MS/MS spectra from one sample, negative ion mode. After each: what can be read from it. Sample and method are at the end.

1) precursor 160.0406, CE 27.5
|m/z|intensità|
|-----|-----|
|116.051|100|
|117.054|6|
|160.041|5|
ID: C9H6NO2-; most likely C9H7NO2 as [M-H]-. No structure assigned.
Peak assignments: 116.051 C8H6N-; 160.041 C9H6NO2- precursor
Structure candidates for C9H7NO2 [M-H]-, most likely first: Indole-3-carboxylic acid, O=C(O)c1c[nH]c2ccccc12 (0.40); Indole-2-carboxylic acid, O=C(O)c1cc2ccccc2[nH]1 (0.10); 2H-isoindole-4-carboxylic acid, O=C(O)c1cccc2c[nH]cc12 (0.06); other (0.44)

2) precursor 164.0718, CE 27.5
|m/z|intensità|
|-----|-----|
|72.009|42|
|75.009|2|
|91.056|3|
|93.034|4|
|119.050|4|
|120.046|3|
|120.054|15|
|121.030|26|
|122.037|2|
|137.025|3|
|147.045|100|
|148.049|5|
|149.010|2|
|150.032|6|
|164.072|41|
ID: Level 2: Phenylalanine | C9H11NO2 | [M-H]- | NC(Cc1ccccc1)C(=O)O. Belongs to Organic acids and derivatives > Carboxylic acids and derivatives.
Peak assignments: 72.009 C2H2NO2-; 119.050 C8H7O-; 121.030 C7H5O2-; 147.045 C9H7O2-; 164.072 C9H10NO2- precursor

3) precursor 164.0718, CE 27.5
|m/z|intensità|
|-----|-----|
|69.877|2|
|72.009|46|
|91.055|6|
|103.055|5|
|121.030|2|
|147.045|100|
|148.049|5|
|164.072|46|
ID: C9H11NO2, seen as [M-H]-; assigned to Phenylalanine, NC(Cc1ccccc1)C(=O)O. Likely class: Carboxylic acids and derivatives.
Peak assignments: 72.009 C2H2NO2-; 91.055 C7H7-; 103.055 C8H7-; 147.045 C9H7O2-; 164.072 C9H10NO2- precursor
Structure candidates for C9H11NO2 [M-H]-, most likely first: Phenylalanine, NC(Cc1ccccc1)C(=O)O (0.97); other (0.03)

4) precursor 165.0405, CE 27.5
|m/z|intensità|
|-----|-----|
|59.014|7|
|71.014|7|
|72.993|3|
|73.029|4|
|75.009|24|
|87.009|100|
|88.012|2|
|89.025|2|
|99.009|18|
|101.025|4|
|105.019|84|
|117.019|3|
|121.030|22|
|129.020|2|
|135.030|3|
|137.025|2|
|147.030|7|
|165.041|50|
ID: The ion is C5H9O6-. Likely class: Organooxygen compounds.
Peak assignments: 59.014 C2H3O2-; 71.014 C3H3O2-; 73.029 C3H5O2-; 75.009 C2H3O3-; 87.009 C3H3O3-; 99.009 C4H3O3-; 105.019 C3H5O4-; 147.030 C5H7O5-; 165.041 C5H9O6- precursor

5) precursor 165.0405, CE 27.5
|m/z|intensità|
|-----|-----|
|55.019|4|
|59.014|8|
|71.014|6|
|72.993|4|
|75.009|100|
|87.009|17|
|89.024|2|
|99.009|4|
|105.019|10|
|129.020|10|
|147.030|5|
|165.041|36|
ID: The ion is C5H9O6-. Likely class: Organooxygen compounds.
Peak assignments: 59.014 C2H3O2-; 71.014 C3H3O2-; 72.993 C2HO3-; 75.009 C2H3O3-; 87.009 C3H3O3-; 99.009 C4H3O3-; 105.019 C3H5O4-; 129.020 C5H5O4-; 147.030 C5H7O5-; 165.041 C5H9O6- precursor

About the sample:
Study organism: Clematis chinensis
Instrument: Q Exactive
Study: Reference metabolome of Clematis chinensis, several tissues, redundant spectra removed
